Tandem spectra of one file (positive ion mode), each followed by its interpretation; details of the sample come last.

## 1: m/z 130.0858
# ++++ (over 70%)
84.0812 [C5H10N+ (CH2O2 lost)]
# +++ (30 to 70%)
130.0859 [C6H12NO2+ (precursor)]
# ++ (10 to 30%)
73.0654 [C4H9O+ (C2H3NO lost)],84.0448 [C4H6NO+ (C2H6O lost)],88.0762 [C4H10NO+ (C2H2O lost)],89.0600 [C4H9O2+ (C2H3N lost)],113.9638
# + (up to 10%)
87.0045,88.0047,97.0099,115.9644
Likely formula C6H11NO2 ([M+H]+, ion C6H12NO2+). Eluted at 9.3 min.
Ranked candidates for C6H11NO2 [M+H]+: Pipecolic acid, O=C(O)C1CCCCN1 0.19 | cycloleucine, NC1(C(=O)O)CCCC1 0.07 | N-Methyl-L-proline, CN1CCCC1C(=O)O 0.04 | 2-iminohexanoic acid, CCCCC(=N)C(=O)O 0.04 | something else 0.66

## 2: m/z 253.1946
# ++++ (over 70%)
253.1945 [C19H25+ (precursor)]
# +++ (30 to 70%)
155.0850 [C12H11+ (C7H14 lost)],211.1477 [C16H19+ (C3H6 lost)]
# ++ (10 to 30%)
107.0857 [C8H11+ (C11H14 lost)],133.1010 [C10H13+ (C9H12 lost)],159.1167 [C12H15+ (C7H10 lost)],169.1006 [C13H13+ (C6H12 lost)],183.1160 [C14H15+ (C5H10 lost)],197.1324 [C15H17+ (C4H8 lost)]
# + (up to 10%)
81.0702 [C6H9+ (C13H16 lost)],93.0697 [C7H9+ (C12H16 lost)],95.0857 [C7H11+ (C12H14 lost)],101.0603,105.0699 [C8H9+ (C11H16 lost)],109.1010 [C8H13+ (C11H12 lost)],117.0696 [C9H9+ (C10H16 lost)],141.0691 [C11H9+ (C8H16 lost)],143.0850 [C11H11+ (C8H14 lost)],149.0233,171.1174 [C13H15+ (C6H10 lost)],173.1321 [C13H17+ (C6H8 lost)],210.1387
Composition C19H25+; not identified further. Eluted at 9.4 min.

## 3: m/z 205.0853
# ++++ (over 70%)
149.0229 [C8H5O3+ (C4H8 lost)]
# ++ (10 to 30%)
57.0704 [C4H9+ (C8H4O3 lost)],87.0443 [C4H7O2+ (C8H6O lost)]
# + (up to 10%)
105.0703
Composition C12H13O3+; not identified further. Eluted at 9.4 min.

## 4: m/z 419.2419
# ++++ (over 70%)
229.1219 [C15H17O2+ (C9H18O4 lost)],291.1218 [C16H19O5+ (C8H16O lost)]
# +++ (30 to 70%)
245.1168 [C15H17O3+ (C9H18O3 lost)],247.1323 [C15H19O3+ (C9H16O3 lost)],273.1113 [C16H17O4+ (C8H18O2 lost)],383.2208 [C24H31O4+ (2 H2O lost)],401.2322 [C24H33O5+ (H2O lost)]
# ++ (10 to 30%)
67.0548 [C5H7+],93.0704 [C7H9+],95.0859 [C7H11+],109.1014 [C8H13+],111.0806 [C7H11O+],137.0961 [C9H13O+],205.0853 [C12H13O3+],217.1216 [C14H17O2+],230.1255,231.1012 [C14H15O3+ (C10H20O3 lost)],263.1270 [C15H19O4+ (C9H16O2 lost)],281.1518,292.1251,327.1581,365.2094
Composition C24H35O6+; not identified further. Eluted at 9.4 min.

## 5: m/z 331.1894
# ++++ (over 70%)
95.0857 [C7H11+]
# +++ (30 to 70%)
67.0547 [C5H7+],81.0702 [C6H9+],109.1011 [C8H13+],203.1060 [C13H15O2+ (C7H12O2 lost)],253.1945 [C19H25+ (CH2O4 lost)],271.2046,285.1834
# ++ (10 to 30%)
69.0704 [C5H9+],83.0860 [C6H11+],91.0544 [C7H7+],93.0702 [C7H9+],107.0854 [C8H11+],119.0852 [C9H11+],123.0805 [C8H11O+],123.1163 [C9H15+],133.1008 [C10H13+ (C10H14O4 lost)],141.0905 [C8H13O2+ (C12H14O2 lost)],155.1064 [C9H15O2+ (C11H12O2 lost)],223.0634,267.1741 [C19H23O+ (CH2O2 + H2O lost)],331.1875 [C20H27O4+ (precursor)]
Composition C20H27O4+; not identified further. Eluted at 9.4 min.

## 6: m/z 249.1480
# ++++ (over 70%)
115.0390 [C5H7O3+ (C10H14 lost)],119.0855 [C9H11+ (C6H10O3 lost)]
# +++ (30 to 70%)
87.0443 [C4H7O2+ (C11H14O lost)],93.0701 [C7H9+ (C8H12O3 lost)],107.0854 [C8H11+ (C7H10O3 lost)],161.0957 [C11H13O+ (C4H8O2 lost)]
# ++ (10 to 30%)
79.0547 [C6H7+ (C9H14O3 lost)],91.0545 [C7H7+ (C8H14O3 lost)],105.0700 [C8H9+ (C7H12O3 lost)],118.0777 [C9H10+•],135.1166 [C10H15+ (C5H6O3 lost)],143.0854 [C11H11+ (C4H10O3 lost)],157.1011 [C12H13+ (C3H8O3 lost)],203.1435 [C14H19O+ (CH2O2 lost)],231.1388 [C15H19O2+ (H2O lost)],249.1481 [C15H21O3+ (precursor)]
# + (up to 10%)
67.0548 [C5H7+ (C10H14O3 lost)],133.1000,138.0551,147.1161 [C11H15+ (C4H6O3 lost)],185.1330 [C14H17+ (CH2O2 + H2O lost)],213.1270 [C15H17O+ (2 H2O lost)]
Composition C15H21O3+; not identified further. Eluted at 9.4 min.

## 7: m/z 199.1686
# ++++ (over 70%)
69.0705 [C5H9+ (C7H14O2 lost)]
# +++ (30 to 70%)
74.0970,111.1170 [C8H15+ (C4H8O2 lost)]
# ++ (10 to 30%)
158.1532
# + (up to 10%)
55.0549 [C4H7+ (C8H16O2 lost)],69.0336,83.0860,95.0859 [C7H11+ (C5H12O2 lost)],96.9613,100.0761,117.9592,128.9511,135.9451
Likely formula C12H22O2 ([M+H]+, ion C12H23O2+). Eluted at 9.5 min.

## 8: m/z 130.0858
# ++++ (over 70%)
84.0811 [C5H10N+ (CH2O2 lost)]
# +++ (30 to 70%)
130.0859 [C6H12NO2+ (precursor)]
# ++ (10 to 30%)
84.0447 [C4H6NO+ (C2H6O lost)],88.0046,88.0759 [C4H10NO+ (C2H2O lost)],89.0600 [C4H9O2+ (C2H3N lost)],113.9637,115.9638
# + (up to 10%)
61.0289,73.0654 [C4H9O+ (C2H3NO lost)],87.0043,88.1123,97.0099
Likely formula C6H11NO2 ([M+H]+, ion C6H12NO2+). Class: Carboxylic acids and derivatives. Eluted at 9.5 min.
Ranked candidates for C6H11NO2 [M+H]+: Pipecolic acid, O=C(O)C1CCCCN1 0.19 | cycloleucine, NC1(C(=O)O)CCCC1 0.07 | N-Methyl-L-proline, CN1CCCC1C(=O)O 0.04 | 2-iminohexanoic acid, CCCCC(=N)C(=O)O 0.04 | something else 0.66

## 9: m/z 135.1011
# ++++ (over 70%)
73.0653 [C4H9O+ (C2H6O2 lost)]
# ++ (10 to 30%)
89.0601 [C4H9O2+ (C2H6O lost)]
# + (up to 10%)
59.0498 [C3H7O+ (C3H8O2 lost)],117.0912
Composition C6H15O3+; not identified further. Class: Organooxygen compounds. Eluted at 9.5 min.

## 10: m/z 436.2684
# ++++ (over 70%)
291.1217 [C16H19O5+ (C8H19NO lost)],401.2312 [C24H33O5+ (H2O + NH3 lost)]
# +++ (30 to 70%)
229.1217 [C15H17O2+],383.2203 [C24H31O4+ (2 H2O + NH3 lost)]
# ++ (10 to 30%)
95.0858 [C7H11+],109.1011 [C8H13+],111.0805 [C7H11O+],137.0958 [C9H13O+],245.1164 [C15H17O3+ (C9H21NO3 lost)],247.1323 [C15H19O3+ (C9H19NO3 lost)],273.1108,292.1250,309.1310,317.1719,365.2097 [C24H29O3+ (H9NO3 lost)],402.2352
# + (up to 10%)
231.1006 [C14H15O3+],263.1271 [C15H19O4+ (C9H19NO2 lost)],319.1904 [C19H27O4+ (C5H11NO2 lost)],327.1562,347.2002 [C24H27O2+ (H11NO4 lost)],384.2224
Likely formula C24H34O6 ([M+NH4]+, ion C24H38NO6+). Eluted at 9.5 min.
Ranked candidates for C24H34O6 [M+NH4]+: CJ-13, COc1cc(OC)c2c(c1)C(CCCCCCC1CCC3(CCC(C)O3)O1)OC2=O 0.09 | COc1cc(OC)c2c(c1)C(CCCCCC(=O)CCCC1CCC(C)O1)OC2=O 0.07 | COc1cc(OC)c2c(c1)C(CCCCCC1CCCC3(CCC(C)O3)O1)OC2=O 0.03 | something else 0.81

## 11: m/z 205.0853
# ++++ (over 70%)
149.0231 [C8H5O3+ (C4H8 lost)]
# ++ (10 to 30%)
57.0704 [C4H9+ (C8H4O3 lost)],87.0445 [C4H7O2+ (C8H6O lost)]
# + (up to 10%)
150.0266,205.0858 [C12H13O3+ (precursor)]
Composition C12H13O3+; not identified further. Eluted at 9.6 min.

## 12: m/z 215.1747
# ++++ (over 70%)
70.0657 [C4H8N+ (C7H15NO2 lost)]
# +++ (30 to 70%)
118.1226 [C6H16NO+ (C5H7NO lost)],215.1750 [C11H23N2O2+ (precursor)]
# ++ (10 to 30%)
128.1069 [C7H14NO+ (C4H9NO lost)]
# + (up to 10%)
83.0860,100.1121,116.0706 [C5H10NO2+ (C6H13N lost)],197.1644 [C11H21N2O+ (H2O lost)]
Composition C11H23N2O2+; not identified further. Eluted at 9.6 min.

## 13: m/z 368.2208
# ++++ (over 70%)
368.2202 [C23H30NO3+ (precursor)]
# +++ (30 to 70%)
216.0651 [C12H10NO3+ (C11H20 lost)]
# ++ (10 to 30%)
230.0804 [C13H12NO3+ (C10H18 lost)],258.1108,284.1266
# + (up to 10%)
69.0705,84.0447 [C4H6NO+],101.0710,107.0853,109.1010,121.1011,128.0700,135.1165,188.9493,217.0687,218.9057,244.0968 [C14H14NO3+ (C9H16 lost)]
Composition C23H30NO3+; not identified further. Eluted at 9.6 min.

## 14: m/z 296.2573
# ++++ (over 70%)
81.0703 [C6H9+],95.0857 [C7H11+]
# +++ (30 to 70%)
67.0547 [C5H7+]
# ++ (10 to 30%)
79.0546 [C6H7+],93.0702 [C7H9+],107.0858 [C8H11+ (C10H23NO2 lost)],109.1012 [C8H13+ (C10H21NO2 lost)],121.1009 [C9H13+ (C9H21NO2 lost)],123.1167 [C9H15+ (C9H19NO2 lost)],135.1165 [C10H15+ (C8H19NO2 lost)],149.1322 [C11H17+ (C7H17NO2 lost)],173.1322,279.2307 [C18H31O2+ (NH3 lost)]
# + (up to 10%)
69.0704 [C5H9+],131.0856 [C10H11+ (C8H23NO2 lost)],137.1323 [C10H17+ (C8H17NO2 lost)],145.1011 [C11H13+ (C7H21NO2 lost)],149.0232,159.1165 [C12H15+ (C6H19NO2 lost)],163.1114,195.1381,251.1799
Composition C18H34NO2+; not identified further. Eluted at 9.6 min.

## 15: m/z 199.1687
# ++++ (over 70%)
69.0704 [C5H9+ (C7H14O2 lost)]
# +++ (30 to 70%)
74.0970,111.1169 [C8H15+ (C4H8O2 lost)]
# ++ (10 to 30%)
158.1537
# + (up to 10%)
55.0548 [C4H7+ (C8H16O2 lost)],81.0702 [C6H9+ (C6H14O2 lost)],83.0861 [C6H11+ (C6H12O2 lost)],88.0759,93.0698 [C7H9+ (C5H14O2 lost)],95.0859,96.9612,100.0760,100.1272,107.0856 [C8H11+ (C4H12O2 lost)],112.1203,114.9714,117.9590,128.9511,135.0801,157.0659,187.7969
Likely formula C12H22O2 ([M+H]+, ion C12H23O2+). Eluted at 9.7 min.

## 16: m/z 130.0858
# ++++ (over 70%)
84.0812 [C5H10N+ (CH2O2 lost)]
# +++ (30 to 70%)
130.0861 [C6H12NO2+ (precursor)]
# ++ (10 to 30%)
84.0447 [C4H6NO+ (C2H6O lost)],88.0760 [C4H10NO+ (C2H2O lost)],89.0600 [C4H9O2+ (C2H3N lost)],113.9637,115.9640
# + (up to 10%)
73.0652 [C4H9O+ (C2H3NO lost)],87.0043,88.0045,88.1124,97.0097
Likely formula C6H11NO2 ([M+H]+, ion C6H12NO2+). Class: Carboxylic acids and derivatives. Eluted at 9.7 min.
Ranked candidates for C6H11NO2 [M+H]+: Pipecolic acid, O=C(O)C1CCCCN1 0.19 | cycloleucine, NC1(C(=O)O)CCCC1 0.07 | N-Methyl-L-proline, CN1CCCC1C(=O)O 0.04 | 2-iminohexanoic acid, CCCCC(=N)C(=O)O 0.04 | something else 0.66

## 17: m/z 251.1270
# ++++ (over 70%)
167.0336 [C8H7O4+ (C6H12 lost)]
# +++ (30 to 70%)
149.0231 [C8H5O3+ (C6H14O lost)],149.0594 [C9H9O2+ (C5H10O2 lost)],177.0543 [C10H9O3+ (C4H10O lost)],233.1168 [C14H17O3+ (H2O lost)],251.1271 [C14H19O4+ (precursor)]
# ++ (10 to 30%)
59.0497 [C3H7O+ (C11H12O3 lost)],123.0443 [C7H7O2+ (C7H12O2 lost)],163.0752 [C10H11O2+ (C4H8O2 lost)],205.1217 [C13H17O2+ (CH2O2 lost)],207.1376 [C13H19O2+ (CO2 lost)],215.1067 [C14H15O2+ (2 H2O lost)]
# + (up to 10%)
69.0702 [C5H9+ (C9H10O4 lost)],95.0859,138.0548,163.0383,165.0542,191.0701 [C11H11O3+ (C3H8O lost)],209.1329,223.1320 [C13H19O3+ (CO lost)],233.0804,234.1210
Likely formula C14H18O4 ([M+H]+, ion C14H19O4+). Eluted at 9.7 min.
Ranked candidates for C14H18O4 [M+H]+: CC1CCCCCc2cc(O)cc(O)c2C(=O)O1 0.21 | Penicisimpin B, CCCCCC1Cc2cc(O)cc(O)c2C(=O)O1 0.09 | O=C1OCCCCCCCc2cc(O)cc(O)c21 0.04 | something else 0.66

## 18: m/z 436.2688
# ++++ (over 70%)
291.1218 [C16H19O5+ (C8H19NO lost)],401.2313 [C24H33O5+ (H2O + NH3 lost)]
# +++ (30 to 70%)
229.1219 [C15H17O2+],383.2189
# ++ (10 to 30%)
95.0860 [C7H11+],111.0807 [C7H11O+],137.0956 [C9H13O+],245.1161 [C15H17O3+ (C9H21NO3 lost)],247.1318 [C15H19O3+ (C9H19NO3 lost)],273.1122,292.1254,309.1344 [C16H21O6+ (C8H17N lost)],365.2096 [C24H29O3+ (H9NO3 lost)],402.2357
# + (up to 10%)
67.0550 [C5H7+],109.1011 [C8H13+],231.1028 [C14H15O3+],263.1267 [C15H19O4+ (C9H19NO2 lost)],319.1893 [C19H27O4+ (C5H11NO2 lost)],347.1986,384.2247,401.2788
Likely formula C24H34O6 ([M+NH4]+, ion C24H38NO6+). Eluted at 9.7 min.
Ranked candidates for C24H34O6 [M+NH4]+: CJ-13, COc1cc(OC)c2c(c1)C(CCCCCCC1CCC3(CCC(C)O3)O1)OC2=O 0.09 | COc1cc(OC)c2c(c1)C(CCCCCC(=O)CCCC1CCC(C)O1)OC2=O 0.07 | COc1cc(OC)c2c(c1)C(CCCCCC1CCCC3(CCC(C)O3)O1)OC2=O 0.03 | something else 0.81

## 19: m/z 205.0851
# ++++ (over 70%)
149.0229 [C8H5O3+ (C4H8 lost)]
# ++ (10 to 30%)
57.0705 [C4H9+ (C8H4O3 lost)],87.0444 [C4H7O2+ (C8H6O lost)]
# + (up to 10%)
138.0550,187.1484
Composition C12H13O3+; not identified further. Eluted at 9.8 min.

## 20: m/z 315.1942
# ++++ (over 70%)
187.1113 [C13H15O+ (C7H12O2 lost)]
# +++ (30 to 70%)
315.1941 [C20H27O3+ (precursor)]
# ++ (10 to 30%)
188.1143,269.1892 [C19H25O+ (CH2O2 lost)]
# + (up to 10%)
147.0801 [C10H11O+ (C10H16O2 lost)],199.1121 [C14H15O+ (C6H12O2 lost)],213.1270 [C15H17O+ (C5H10O2 lost)],227.1432 [C16H19O+ (C4H8O2 lost)]
Neutral formula C20H26O3 ([M+H]+); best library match 1,4a-dimethyl-9-oxo-7-propan-2-yl-3,4,10,10a-tetrahydro-2H-phenanthrene-1-carboxylic acid, SMILES CC(C)c1ccc2c(c1)C(=O)CC1C(C)(C(=O)O)CCCC21C. Eluted at 9.8 min.

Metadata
Listed for the study as a whole: Bacteria, Fungi
MS platform: Q Exactive Plus
Preparation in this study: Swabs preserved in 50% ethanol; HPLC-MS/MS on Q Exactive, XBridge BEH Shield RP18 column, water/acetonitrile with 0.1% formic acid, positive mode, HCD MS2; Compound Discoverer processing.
Material: building material coupon swab
Setting: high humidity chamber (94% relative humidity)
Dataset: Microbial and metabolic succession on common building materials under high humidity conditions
Keywords: metabolomics, built environment
